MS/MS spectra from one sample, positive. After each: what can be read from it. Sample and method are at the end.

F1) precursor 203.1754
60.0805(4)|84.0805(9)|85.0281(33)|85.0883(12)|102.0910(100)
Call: Assigned ions: 102.0910 C5H12NO+, 85.0281 C4H5O2+, 84.0805 C5H10N+. Composition C10H23N2O2+; not identified further. Confidence 0.96. Eluted at 7.1 min. Energy setting: 35.

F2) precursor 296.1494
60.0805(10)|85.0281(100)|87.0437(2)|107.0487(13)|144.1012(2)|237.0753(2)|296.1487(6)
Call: Composition C15H22NO5+; not identified further. Class: Fatty Acyls. Confidence 1.00. Eluted at 6.5 min. Energy setting: 35.

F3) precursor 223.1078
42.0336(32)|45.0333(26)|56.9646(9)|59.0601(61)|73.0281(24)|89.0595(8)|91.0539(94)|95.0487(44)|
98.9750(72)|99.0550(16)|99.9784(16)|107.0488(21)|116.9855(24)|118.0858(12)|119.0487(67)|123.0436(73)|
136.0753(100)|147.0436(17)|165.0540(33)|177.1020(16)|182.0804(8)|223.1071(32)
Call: Ion C11H15N2O3+, likely [M+H]+ of C11H14N2O3; structure open. Class: Carboxylic acids and derivatives. Confidence 1.00. Eluted at 6.7 min. Energy setting: 35.
Chance of each structure for C11H14N2O3 [M+H]+: CC(N)=NC(Cc1ccc(O)cc1)C(=O)O (in silico), p=0.18; other, p=0.82

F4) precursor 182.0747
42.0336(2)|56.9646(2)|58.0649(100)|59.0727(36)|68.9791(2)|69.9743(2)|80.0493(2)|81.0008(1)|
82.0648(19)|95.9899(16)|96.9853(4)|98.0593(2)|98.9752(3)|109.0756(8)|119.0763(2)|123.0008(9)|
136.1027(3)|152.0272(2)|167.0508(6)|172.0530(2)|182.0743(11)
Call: Fragments: 95.9899 C4H2NS+, 82.0648 C5H8N+, 58.0649 C3H8N+. Composition C8H12N3S+; not identified further. Confidence 0.96. Eluted at 6.2 min. Energy setting: 35.

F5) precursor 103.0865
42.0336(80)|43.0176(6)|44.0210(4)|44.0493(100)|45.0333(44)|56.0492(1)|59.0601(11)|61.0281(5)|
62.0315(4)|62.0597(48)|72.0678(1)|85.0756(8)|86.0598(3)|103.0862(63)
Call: Main product ions: 44.0493 C2H6N+, 42.0336 C2H4N+. Composition C4H11N2O+; not identified further. Class: Organonitrogen compounds. Confidence 1.00. Eluted at 6.3 min. Energy setting: 35.

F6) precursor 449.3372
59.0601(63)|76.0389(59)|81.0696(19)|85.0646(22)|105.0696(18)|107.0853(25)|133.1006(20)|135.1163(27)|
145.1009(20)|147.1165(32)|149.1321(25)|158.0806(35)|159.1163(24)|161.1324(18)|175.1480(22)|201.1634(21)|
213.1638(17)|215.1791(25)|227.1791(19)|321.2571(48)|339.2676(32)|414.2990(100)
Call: Ion formula probably C26H45N2O4+. Confidence 0.54. Eluted at 6.4 min. Energy setting: 35.

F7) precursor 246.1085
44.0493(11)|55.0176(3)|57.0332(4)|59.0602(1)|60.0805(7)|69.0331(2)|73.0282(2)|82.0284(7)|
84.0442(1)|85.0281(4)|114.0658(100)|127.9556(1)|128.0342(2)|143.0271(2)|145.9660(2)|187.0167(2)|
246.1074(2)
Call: Fragments: 114.0658 C4H8N3O+, 82.0284 C4H4NO+, 60.0805 C3H10N+, 57.0332 C3H5O+, 44.0493 C2H6N+. Ion C9H16N3O5+, likely [M+H]+ of C9H15N3O5; structure open. Confidence 0.86. Eluted at 6.4 min. Energy setting: 35.

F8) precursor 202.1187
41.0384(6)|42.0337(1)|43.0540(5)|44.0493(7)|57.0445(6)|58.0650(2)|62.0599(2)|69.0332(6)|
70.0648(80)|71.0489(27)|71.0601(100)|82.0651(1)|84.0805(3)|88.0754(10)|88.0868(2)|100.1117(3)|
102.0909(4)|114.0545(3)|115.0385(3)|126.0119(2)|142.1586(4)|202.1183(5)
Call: Assigned ions: 71.0601 C3H7N2+, 70.0648 C4H8N+. Ion C8H16N3O3+, likely [M+H]+ of C8H15N3O3; structure open. Class: Carboxylic acids and derivatives. Confidence 0.97. Eluted at 6.5 min. Energy setting: 35.
Chance of each structure for C8H15N3O3 [M+H]+: 2-Oxo-5-(3,3-dimethylguanidine-1-yl)pentanoic acid, CN(C)C(N)=NCCCC(=O)C(=O)O, p=0.26; 5-(3,3'-dimethylguanidino)-2-oxopentanoate, CN=C(NC)NCCCC(=O)C(=O)O, p=0.26; CN(C)NC=NCCCC(=O)C(=O)O, p=0.05; other, p=0.43

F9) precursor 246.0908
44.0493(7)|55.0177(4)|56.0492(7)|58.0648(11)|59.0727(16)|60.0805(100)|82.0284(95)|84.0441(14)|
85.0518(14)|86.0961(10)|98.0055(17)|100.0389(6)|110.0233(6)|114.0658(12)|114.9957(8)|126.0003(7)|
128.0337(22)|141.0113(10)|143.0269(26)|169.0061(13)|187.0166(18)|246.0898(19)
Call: Fragment formulas: 187.0166 C6H7N2O3S+, 143.0269 C5H7N2OS+, 128.0337 C5H6NO3+, 98.0055 C4H4NS+, 82.0284 C4H4NO+, 60.0805 C3H10N+. Composition C9H16N3O3S+; not identified further. Class: Carboxylic acids and derivatives. Confidence 0.99. Eluted at 6.5 min. Energy setting: 35.
Chance of each structure for C9H15N3O3S [M+H]+: C[N+](C)(C)C(CC1NC(=S)NC1=O)C(=O)[O-] (in silico), p=0.08; C[N+](C)(C)C(C(=O)[O-])C(O)c1c[nH]c(=S)[nH]1, p=0.06; other, p=0.86

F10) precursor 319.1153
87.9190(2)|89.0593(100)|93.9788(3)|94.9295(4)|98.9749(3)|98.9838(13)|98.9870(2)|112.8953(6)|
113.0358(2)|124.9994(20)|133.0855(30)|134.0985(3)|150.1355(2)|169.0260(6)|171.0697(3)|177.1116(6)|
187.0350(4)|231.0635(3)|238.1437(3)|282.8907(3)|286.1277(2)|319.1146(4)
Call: Peaks explained: 177.1116 C8H17O4+, 169.0260 C4H10O5P+, 133.0855 C6H13O3+, 124.9994 C2H6O4P+, 98.9838 H4O4P+, 89.0593 C4H9O2+. Ion C10H24O9P+, likely [M+H]+ of C10H23O9P; structure open. Class: Organic phosphoric acids and derivatives. Confidence 0.93. Eluted at 7.0 min. Energy setting: 35.
Chance of each structure for C10H23O9P [M+H]+: O=P(O)(O)OCCOCCOCCOCCOCCO (in silico), p=0.22; other, p=0.78

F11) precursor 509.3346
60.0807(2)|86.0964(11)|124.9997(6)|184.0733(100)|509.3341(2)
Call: Fragment formulas: 184.0733 C5H15NO4P+, 124.9997 C2H6O4P+, 86.0964 C5H12N+. Composition C24H50N2O7P+; not identified further. Confidence 0.95. Eluted at 6.2 min. Energy setting: 35.
Chance of each structure for C24H49N2O7P [M+H]+: CCCCCCCCCCCCCCCC(=O)NC(COP(=O)([O-])OCC[N+](C)(C)C)C(=O)O, p=0.14; other, p=0.86

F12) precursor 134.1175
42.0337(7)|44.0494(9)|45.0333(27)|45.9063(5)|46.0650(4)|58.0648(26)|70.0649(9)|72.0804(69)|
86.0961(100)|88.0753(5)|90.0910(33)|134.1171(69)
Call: Fragment formulas: 90.0910 C4H12NO+, 86.0961 C5H12N+, 72.0804 C4H10N+. Composition C6H16NO2+; not identified further. Class: Organonitrogen compounds. Confidence 1.00. Eluted at 6.3 min. Energy setting: 35.
Chance of each structure: bis(2-hydroxyethyl)-dimethylazanium, C[N+](C)(CCO)CCO as [M]+, p=0.25; diethyl-hydroxy-(2-hydroxyethyl)azanium, CC[N+](O)(CC)CCO as [M]+, p=0.11; Ethyl diethanolamine, CCN(CCO)CCO as [M]+, p=0.04; other, p=0.60

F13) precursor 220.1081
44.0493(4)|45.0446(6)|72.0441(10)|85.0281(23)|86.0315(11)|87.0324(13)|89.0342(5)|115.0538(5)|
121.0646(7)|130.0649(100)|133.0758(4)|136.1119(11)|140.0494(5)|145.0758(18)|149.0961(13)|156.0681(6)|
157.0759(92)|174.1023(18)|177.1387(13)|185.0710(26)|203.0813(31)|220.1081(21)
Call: Main product ions: 203.0813 C11H11N2O2+, 157.0759 C10H9N2+, 130.0649 C9H8N+. Ion C11H14N3O2+, likely [M+H]+ of C11H13N3O2; structure open. Confidence 0.95. Eluted at 6.6 min. Energy setting: 35.
Chance of each structure for C11H13N3O2 [M+H]+: 4-amino-tryptophan, Nc1cccc2[nH]cc(CC(N)C(=O)O)c12, p=0.07; NC(=O)C1CC2(O)c3ccccc3NC2N1, p=0.04; O=C(O)C1NNC2c3cccnc3CCC12, p=0.04; other, p=0.85

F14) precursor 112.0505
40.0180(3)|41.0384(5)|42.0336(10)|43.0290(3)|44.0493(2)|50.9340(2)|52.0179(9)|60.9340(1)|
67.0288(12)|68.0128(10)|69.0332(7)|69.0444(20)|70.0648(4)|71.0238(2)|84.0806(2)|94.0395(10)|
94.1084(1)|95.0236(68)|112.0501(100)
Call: Neutral losses: H3N (ammonia) to 95.0236, H2O (water) to 94.0395. C4H5N3O, seen as [M+H]+. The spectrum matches Cytosine, Nc1ccnc(=O)[nH]1 (MSI level 2). Compound class: Organoheterocyclic compounds > Diazines. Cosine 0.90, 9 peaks. Eluted at 6.3 min. Energy setting: 35.

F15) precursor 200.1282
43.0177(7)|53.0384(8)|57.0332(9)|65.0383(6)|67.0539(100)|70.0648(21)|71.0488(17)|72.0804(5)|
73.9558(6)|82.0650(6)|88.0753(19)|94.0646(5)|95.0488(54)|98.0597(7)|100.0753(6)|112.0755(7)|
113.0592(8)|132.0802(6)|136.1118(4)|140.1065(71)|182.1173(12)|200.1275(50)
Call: Assigned ions: 140.1065 C8H14NO+, 95.0488 C6H7O+, 67.0539 C5H7+. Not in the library, but it fragments like 1-(morpholin-4-yl)cyclobutane-1-carboxylic acid (O=C(O)C1(N2CCOCC2)CCC1) offset by +14.0157 = +CH2. So [M+H]+ of C10H17NO3. Treat the relationship as a lead only. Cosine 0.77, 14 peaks. Eluted at 6.5 min. Energy setting: 35.

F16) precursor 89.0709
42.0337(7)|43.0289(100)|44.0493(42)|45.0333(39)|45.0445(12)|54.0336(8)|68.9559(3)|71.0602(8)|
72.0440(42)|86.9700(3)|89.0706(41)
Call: Assigned ions: 72.0440 C3H6NO+, 71.0602 C3H7N2+, 54.0336 C3H4N+, 45.0333 C2H5O+, 44.0493 C2H6N+, 42.0337 C2H4N+. Ion C3H9N2O+, likely [M+H]+ of C3H8N2O; structure open. Confidence 0.97. Eluted at 6.4 min. Energy setting: 35.
Chance of each structure for C3H8N2O [M+H]+: 2-hydroxypropanimidamide, CC(O)C(=N)N, p=0.22; alaninamide, CC(N)C(N)=O, p=0.04; other, p=0.74

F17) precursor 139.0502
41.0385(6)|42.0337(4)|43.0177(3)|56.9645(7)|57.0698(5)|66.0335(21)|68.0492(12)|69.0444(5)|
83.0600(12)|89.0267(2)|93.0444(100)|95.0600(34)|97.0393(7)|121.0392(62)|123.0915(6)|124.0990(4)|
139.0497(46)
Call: Neutral losses: H2O (water) to 121.0392, CO2 (carbon dioxide) to 95.0600, CH2O2 (formic acid (or H2O + CO)) to 93.0444. Level 2: Urocanic acid | C6H6N2O2 | [M+H]+ | O=C(O)C=Cc1c[nH]cn1. Class: Organoheterocyclic compounds / Azoles. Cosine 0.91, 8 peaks. Eluted at 6.6 min. Energy setting: 35.

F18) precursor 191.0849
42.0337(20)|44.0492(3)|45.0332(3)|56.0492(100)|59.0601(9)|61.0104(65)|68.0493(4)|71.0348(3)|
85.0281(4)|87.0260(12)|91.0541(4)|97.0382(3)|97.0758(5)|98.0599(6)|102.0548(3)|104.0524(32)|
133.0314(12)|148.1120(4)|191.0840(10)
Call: Ion C7H15N2O2S+, likely [M+H]+ of C7H14N2O2S; structure open. Class: Carboxylic acids and derivatives. Confidence 0.99. Eluted at 6.4 min. Energy setting: 35.
Chance of each structure for C7H14N2O2S [M+H]+: 2-(1-aminoethylideneamino)-4-methylsulfanylbutanoic acid, CSCCC(N=C(C)N)C(=O)O, p=0.38; other, p=0.62

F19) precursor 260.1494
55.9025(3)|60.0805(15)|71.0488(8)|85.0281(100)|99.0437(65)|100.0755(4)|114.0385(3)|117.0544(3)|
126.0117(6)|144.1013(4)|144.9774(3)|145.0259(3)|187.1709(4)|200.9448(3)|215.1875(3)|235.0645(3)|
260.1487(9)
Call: Peaks explained: 99.0437 C5H7O2+, 85.0281 C4H5O2+. acylcarnitine; CAR 5:1;O; C12H21NO5; [M+H]+. Eluted at 6.7 min. Energy setting: 35.

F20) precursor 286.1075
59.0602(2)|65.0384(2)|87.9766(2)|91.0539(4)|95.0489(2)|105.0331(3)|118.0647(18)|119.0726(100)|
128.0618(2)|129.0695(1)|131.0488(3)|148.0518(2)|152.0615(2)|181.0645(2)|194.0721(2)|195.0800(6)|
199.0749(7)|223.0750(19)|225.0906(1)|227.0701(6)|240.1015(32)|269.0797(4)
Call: Fragment formulas: 240.1015 C15H14NO2+, 223.0750 C15H11O2+, 118.0647 C8H8N+. Ion C16H16NO4+, likely [M+H]+ of C16H15NO4; structure open. Confidence 0.82. Eluted at 6.7 min. Energy setting: 35.
Chance of each structure for C16H15NO4 [M+H]+: NC(Cc1ccc(Oc2ccc(C=O)cc2)cc1)C(=O)O (in silico), p=0.18; other, p=0.82

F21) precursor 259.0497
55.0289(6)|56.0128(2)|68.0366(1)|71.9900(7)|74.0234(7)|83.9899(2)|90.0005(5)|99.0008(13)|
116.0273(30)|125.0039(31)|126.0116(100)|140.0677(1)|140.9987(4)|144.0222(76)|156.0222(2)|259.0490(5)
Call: Main product ions: 144.0222 C4H6N3OS+, 126.0116 C4H4N3S+. Ion C8H11N4O4S+, likely [M+H]+ of C8H10N4O4S; structure open. Confidence 0.95. Eluted at 6.7 min. Energy setting: 35.
Chance of each structure for C8H10N4O4S [M+H]+: CON=C(C(=O)NCC(=O)O)c1csc(N)n1 (in silico), p=0.20; Nc1nc(C(C=O)=NOCC(N)C(=O)O)cs1, p=0.04; other, p=0.76

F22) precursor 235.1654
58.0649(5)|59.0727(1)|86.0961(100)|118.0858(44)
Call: Fragments: 118.0858 C5H12NO2+, 86.0961 C5H12N+, 58.0649 C3H8N+. Composition C10H23N2O4+; not identified further. Class: Carboxylic acids and derivatives. Confidence 0.99. Eluted at 6.7 min. Energy setting: 35.
Chance of each structure for C5H11NO2 [2M+H]+: VALINE, CC(C)C(N)C(=O)O, p=0.07; Norvaline, CCCC(N)C(=O)O, p=0.04; other, p=0.89

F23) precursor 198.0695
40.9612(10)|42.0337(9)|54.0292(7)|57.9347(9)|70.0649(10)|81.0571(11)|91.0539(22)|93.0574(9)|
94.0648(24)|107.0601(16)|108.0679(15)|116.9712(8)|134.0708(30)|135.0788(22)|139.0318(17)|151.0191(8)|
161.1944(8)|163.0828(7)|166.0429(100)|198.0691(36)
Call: Fragment formulas: 166.0429 C7H8N3S+, 134.0708 C7H8N3+. Level 4: C8H12N3OS+. Eluted at 7.0 min. Energy setting: 35.

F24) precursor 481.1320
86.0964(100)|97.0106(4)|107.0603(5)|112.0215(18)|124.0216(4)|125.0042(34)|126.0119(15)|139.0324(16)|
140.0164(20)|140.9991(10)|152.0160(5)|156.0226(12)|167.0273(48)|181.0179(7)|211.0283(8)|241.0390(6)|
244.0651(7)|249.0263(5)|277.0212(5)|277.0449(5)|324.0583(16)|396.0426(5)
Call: Assigned ions: 167.0273 C7H7N2OS+, 86.0964 C5H12N+. Composition C19H25N6O5S2+; not identified further. Class: Lactams. Confidence 1.00. Eluted at 6.8 min. Energy setting: 35.
Chance of each structure for C19H24N6O5S2 [M+H]+: CON=C(C(=O)NC1C(=O)N2C(C(=O)[O-])C(C[N+]3(C)CCCC3)=CSC12)c1csc(N)n1, p=0.30; other, p=0.70

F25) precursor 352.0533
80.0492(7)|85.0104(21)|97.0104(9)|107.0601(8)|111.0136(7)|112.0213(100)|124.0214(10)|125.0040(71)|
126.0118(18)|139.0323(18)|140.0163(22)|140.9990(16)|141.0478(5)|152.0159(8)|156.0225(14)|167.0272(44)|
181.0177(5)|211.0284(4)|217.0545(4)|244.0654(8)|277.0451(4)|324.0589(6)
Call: Assigned ions: 167.0272 C7H7N2OS+, 140.0163 C6H6NOS+, 112.0213 C5H6NS+. Level 4: C13H13N5O3S2 | [M+H]+. Eluted at 6.8 min. Energy setting: 35.

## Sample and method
Species: Homo sapiens
Instrument: Thermo Orbitrap Fusion Lumos Tribrid
Time: day 28 after CAR T infusion
Treatment: CD19 CAR T cell therapy
Material: bone marrow serum
Clinical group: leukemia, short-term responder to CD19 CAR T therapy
Method: HILIC positive
Sample metadata: sample source: Bone marrow serum
Project: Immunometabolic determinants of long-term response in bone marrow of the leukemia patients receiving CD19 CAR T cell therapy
